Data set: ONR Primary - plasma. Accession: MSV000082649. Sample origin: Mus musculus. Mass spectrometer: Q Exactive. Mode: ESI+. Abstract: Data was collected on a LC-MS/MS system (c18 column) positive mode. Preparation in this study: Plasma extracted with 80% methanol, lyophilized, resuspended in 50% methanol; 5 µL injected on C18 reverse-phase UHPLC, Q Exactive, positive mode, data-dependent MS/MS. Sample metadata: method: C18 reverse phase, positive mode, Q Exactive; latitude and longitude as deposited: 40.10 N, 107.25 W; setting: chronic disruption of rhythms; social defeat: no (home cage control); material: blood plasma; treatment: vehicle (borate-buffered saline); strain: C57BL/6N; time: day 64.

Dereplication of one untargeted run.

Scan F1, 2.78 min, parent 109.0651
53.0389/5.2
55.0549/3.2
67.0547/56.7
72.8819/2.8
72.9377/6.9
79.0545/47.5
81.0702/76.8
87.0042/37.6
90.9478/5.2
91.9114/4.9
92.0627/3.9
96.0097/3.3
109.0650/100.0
Ion formula C7H9O+; adduct and structure open. Confidence 1.00.
Peak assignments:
  53.0389 C4H5+ loss of C3H4O
  55.0549 C4H7+ loss of C3H2O
  67.0547 C5H7+ loss of C2H2O
  79.0545 C6H7+ loss of CH2O
  81.0702 C6H9+ loss of CO
  109.0650 C7H9O+ precursor

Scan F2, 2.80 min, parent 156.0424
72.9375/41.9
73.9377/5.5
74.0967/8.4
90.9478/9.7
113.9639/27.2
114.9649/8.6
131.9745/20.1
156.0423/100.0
Unknown.

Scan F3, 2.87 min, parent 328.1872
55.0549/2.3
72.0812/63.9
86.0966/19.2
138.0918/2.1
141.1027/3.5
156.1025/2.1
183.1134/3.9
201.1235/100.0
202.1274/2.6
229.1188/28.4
Ion formula C15H26N3O5+; adduct and structure open. Confidence 0.93.
Peak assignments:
  72.0812 C4H10N+
  86.0966 C5H12N+
  201.1235 C9H17N2O3+
  229.1188 C10H17N2O4+ loss of C5H9NO

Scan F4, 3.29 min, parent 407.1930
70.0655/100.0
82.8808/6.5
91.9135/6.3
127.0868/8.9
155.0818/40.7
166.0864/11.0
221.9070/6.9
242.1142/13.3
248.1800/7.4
Likely formula C19H26N4O6 ([M+H]+, ion C19H27N4O6+). Likely class: Polypeptides. Confidence 0.98.
Ranked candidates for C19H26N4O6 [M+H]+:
  O=C(CNC(=O)C1CCCN1)NC(CO)C(=O)NC(Cc1ccccc1)C(=O)O (in silico): 0.19
  other: 0.81
Peak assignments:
  70.0655 C4H8N+
  127.0868 C6H11N2O+
  155.0818 C7H11N2O2+
  166.0864 C9H12NO2+
  242.1142 C10H16N3O4+

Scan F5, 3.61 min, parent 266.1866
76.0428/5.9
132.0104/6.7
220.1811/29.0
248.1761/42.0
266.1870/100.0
Ion formula C14H24N3O2+; adduct and structure open. Confidence 0.97.
Ranked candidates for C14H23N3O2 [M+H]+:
  CCCn1cnc2c1CCC(CCCN)(C(=O)O)C2: 0.33
  other: 0.67
Peak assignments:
  220.1811 C13H22N3+ loss of CH2O2
  248.1761 C14H22N3O+ loss of H2O
  266.1870 C14H24N3O2+ precursor

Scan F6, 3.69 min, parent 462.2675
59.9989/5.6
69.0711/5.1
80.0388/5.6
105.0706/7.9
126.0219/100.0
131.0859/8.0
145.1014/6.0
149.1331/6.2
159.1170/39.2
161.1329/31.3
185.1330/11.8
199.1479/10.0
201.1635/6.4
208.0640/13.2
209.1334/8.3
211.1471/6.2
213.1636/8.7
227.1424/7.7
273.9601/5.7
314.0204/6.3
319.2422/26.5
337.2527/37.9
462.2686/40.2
Level 3: related to the [M+H-2H2O]+ ion of taurohyocholic acid, CC(CCC(=O)NCCS(=O)(=O)O)C1CCC2C3C(O)C(O)C4CC(O)CCC4(C)C3CCC12C, with -H2O (-18.0106 Da). Ion formula C26H40NO4S+. Treat the relationship as a lead only.
Peak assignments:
  105.0706 C8H9+
  126.0219 C2H8NO3S+
  145.1014 C11H13+
  149.1331 C11H17+
  159.1170 C12H15+
  161.1329 C12H17+
  185.1330 C14H17+
  199.1479 C15H19+
  201.1635 C15H21+
  208.0640 C7H14NO4S+
  209.1334 C16H17+
  213.1636 C16H21+
  227.1424 C16H19O+
  319.2422 C24H31+
  337.2527 C24H33O+
  462.2686 C26H40NO4S+ precursor

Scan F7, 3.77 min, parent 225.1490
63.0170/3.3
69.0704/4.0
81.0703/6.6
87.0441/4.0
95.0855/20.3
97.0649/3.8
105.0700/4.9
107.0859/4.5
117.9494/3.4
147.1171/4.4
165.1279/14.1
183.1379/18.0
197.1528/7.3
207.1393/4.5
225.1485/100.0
Ion formula C13H21O3+; adduct and structure open. Confidence 0.99.
Peak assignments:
  69.0704 C5H9+
  81.0703 C6H9+
  87.0441 C4H7O2+
  95.0855 C7H11+
  97.0649 C6H9O+
  105.0700 C8H9+
  107.0859 C8H11+
  147.1171 C11H15+ loss of C2H6O3
  165.1279 C11H17O+ loss of C2H4O2
  183.1379 C11H19O2+ loss of C2H2O
  197.1528 C12H21O2+ loss of CO
  225.1485 C13H21O3+ precursor

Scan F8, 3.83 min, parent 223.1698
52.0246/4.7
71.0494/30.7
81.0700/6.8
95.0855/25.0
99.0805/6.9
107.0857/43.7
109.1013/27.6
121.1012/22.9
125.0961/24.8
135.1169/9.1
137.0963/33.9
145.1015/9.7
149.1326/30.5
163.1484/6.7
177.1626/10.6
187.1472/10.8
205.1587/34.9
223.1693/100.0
Ion formula C14H23O2+; adduct and structure open. Confidence 1.00.
Peak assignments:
  71.0494 C4H7O+
  81.0700 C6H9+
  95.0855 C7H11+
  99.0805 C6H11O+
  107.0857 C8H11+
  109.1013 C8H13+
  121.1012 C9H13+
  125.0961 C8H13O+ loss of C6H10O
  135.1169 C10H15+ loss of C4H8O2
  137.0963 C9H13O+ loss of C5H10O
  145.1015 C11H13+ loss of C3H10O2
  149.1326 C11H17+ loss of C3H6O2
  163.1484 C12H19+ loss of C2H4O2
  205.1587 C14H21O+ loss of H2O
  223.1693 C14H23O2+ precursor

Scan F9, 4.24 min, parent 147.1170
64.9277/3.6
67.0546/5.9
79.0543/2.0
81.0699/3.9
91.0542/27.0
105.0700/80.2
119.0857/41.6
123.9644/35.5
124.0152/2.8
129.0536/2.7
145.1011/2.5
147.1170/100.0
Ion formula C11H15+; adduct and structure open. Confidence 1.00.
Peak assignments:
  67.0546 C5H7+ loss of C6H8
  81.0699 C6H9+ loss of C5H6
  91.0542 C7H7+ loss of C4H8
  105.0700 C8H9+ loss of C3H6
  119.0857 C9H11+ loss of C2H4
  147.1170 C11H15+ precursor

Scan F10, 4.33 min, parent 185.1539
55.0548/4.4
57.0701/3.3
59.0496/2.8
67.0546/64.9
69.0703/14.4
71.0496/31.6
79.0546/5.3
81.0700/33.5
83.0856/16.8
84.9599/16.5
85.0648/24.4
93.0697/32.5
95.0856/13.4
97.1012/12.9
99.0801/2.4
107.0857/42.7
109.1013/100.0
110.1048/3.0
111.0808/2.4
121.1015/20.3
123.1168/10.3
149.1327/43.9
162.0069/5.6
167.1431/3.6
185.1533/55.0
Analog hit: 3-hydroxy-4-decenoic acid | CCCCCC=CC(O)CC(=O)O | [M+H-H2O]+ | delta +16.0313 | +CH4. That gives C11H21O2+. The link is tentative.
Peak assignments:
  55.0548 C4H7+
  57.0701 C4H9+
  67.0546 C5H7+
  69.0703 C5H9+
  71.0496 C4H7O+
  79.0546 C6H7+
  81.0700 C6H9+
  83.0856 C6H11+
  85.0648 C5H9O+
  93.0697 C7H9+ loss of C4H12O2
  95.0856 C7H11+ loss of C4H10O2
  97.1012 C7H13+ loss of C4H8O2
  99.0801 C6H11O+ loss of C5H10O
  107.0857 C8H11+ loss of C3H10O2
  109.1013 C8H13+ loss of C3H8O2
  111.0808 C7H11O+ loss of C4H10O
  121.1015 C9H13+ loss of C2H8O2
  123.1168 C9H15+ loss of C2H6O2
  149.1327 C11H17+ loss of 2 H2O
  167.1431 C11H19O+ loss of H2O
  185.1533 C11H21O2+ precursor

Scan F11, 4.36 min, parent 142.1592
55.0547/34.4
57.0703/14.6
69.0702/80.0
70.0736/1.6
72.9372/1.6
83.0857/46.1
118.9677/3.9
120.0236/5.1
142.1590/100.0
Ion formula C9H20N+; adduct and structure open. Confidence 1.00.
Peak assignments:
  55.0547 C4H7+ loss of C5H13N
  57.0703 C4H9+ loss of C5H11N
  69.0702 C5H9+ loss of C4H11N
  83.0857 C6H11+ loss of C3H9N
  142.1590 C9H20N+ precursor

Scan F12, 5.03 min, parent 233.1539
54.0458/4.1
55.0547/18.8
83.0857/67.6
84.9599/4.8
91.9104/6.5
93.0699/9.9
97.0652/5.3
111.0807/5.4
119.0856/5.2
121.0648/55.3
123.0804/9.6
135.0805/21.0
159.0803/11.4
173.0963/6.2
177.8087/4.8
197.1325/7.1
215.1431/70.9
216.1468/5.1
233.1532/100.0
Ion formula C15H21O2+; adduct and structure open. Confidence 1.00.
Peak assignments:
  55.0547 C4H7+
  83.0857 C6H11+
  93.0699 C7H9+
  97.0652 C6H9O+
  111.0807 C7H11O+
  119.0856 C9H11+
  121.0648 C8H9O+
  123.0804 C8H11O+
  135.0805 C9H11O+ loss of C6H10O
  159.0803 C11H11O+ loss of C4H10O
  173.0963 C12H13O+ loss of C3H8O
  197.1325 C15H17+ loss of 2 H2O
  215.1431 C15H19O+ loss of H2O
  233.1532 C15H21O2+ precursor

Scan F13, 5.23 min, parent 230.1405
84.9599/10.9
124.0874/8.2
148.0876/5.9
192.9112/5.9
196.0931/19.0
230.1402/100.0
No annotation.

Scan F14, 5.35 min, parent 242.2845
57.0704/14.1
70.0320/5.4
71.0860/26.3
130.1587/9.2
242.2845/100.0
Ion formula C16H36N+; adduct and structure open. Likely class: Organonitrogen compounds. Confidence 1.00.
Peak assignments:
  57.0704 C4H9+
  71.0860 C5H11+
  130.1587 C8H20N+
  242.2845 C16H36N+ precursor

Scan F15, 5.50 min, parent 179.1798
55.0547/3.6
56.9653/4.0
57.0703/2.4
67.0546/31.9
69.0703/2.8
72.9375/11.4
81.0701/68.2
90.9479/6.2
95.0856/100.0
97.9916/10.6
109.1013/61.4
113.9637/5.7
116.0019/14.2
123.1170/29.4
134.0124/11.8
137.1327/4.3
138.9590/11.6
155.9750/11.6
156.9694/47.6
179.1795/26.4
Ion formula C13H23+; adduct and structure open. Confidence 0.97.
Peak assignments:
  67.0546 C5H7+
  81.0701 C6H9+ loss of C7H14
  95.0856 C7H11+ loss of C6H12
  109.1013 C8H13+ loss of C5H10
  123.1170 C9H15+ loss of C4H8
  137.1327 C10H17+ loss of C3H6
  179.1795 C13H23+ precursor

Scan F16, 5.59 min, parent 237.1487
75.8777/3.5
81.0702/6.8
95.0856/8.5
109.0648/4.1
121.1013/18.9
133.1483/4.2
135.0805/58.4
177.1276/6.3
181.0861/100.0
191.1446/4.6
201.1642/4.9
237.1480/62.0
Ion formula C14H21O3+; adduct and structure open. Confidence 1.00.
Peak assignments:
  81.0702 C6H9+
  95.0856 C7H11+
  109.0648 C7H9O+
  121.1013 C9H13+
  135.0805 C9H11O+
  177.1276 C12H17O+ loss of C2H4O2
  181.0861 C10H13O3+ loss of C4H8
  237.1480 C14H21O3+ precursor

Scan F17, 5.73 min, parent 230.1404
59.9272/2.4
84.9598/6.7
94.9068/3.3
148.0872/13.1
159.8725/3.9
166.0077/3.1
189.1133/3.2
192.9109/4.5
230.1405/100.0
Unknown.

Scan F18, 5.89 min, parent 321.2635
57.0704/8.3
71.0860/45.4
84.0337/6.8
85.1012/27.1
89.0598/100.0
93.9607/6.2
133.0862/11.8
Likely formula C17H36O5 ([M+H]+, ion C17H37O5+). Likely class: Organooxygen compounds. Confidence 0.98.
Ranked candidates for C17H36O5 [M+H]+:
  2-[2-[2-(2-nonoxyethoxy)ethoxy]ethoxy]ethanol, CCCCCCCCCOCCOCCOCCOCCO: 0.30
  2-[2-[2-[2-(7-methyloctoxy)ethoxy]ethoxy]ethoxy]ethanol, CC(C)CCCCCCOCCOCCOCCOCCO: 0.04
  other: 0.66
Peak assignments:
  57.0704 C4H9+
  71.0860 C5H11+
  85.1012 C6H13+
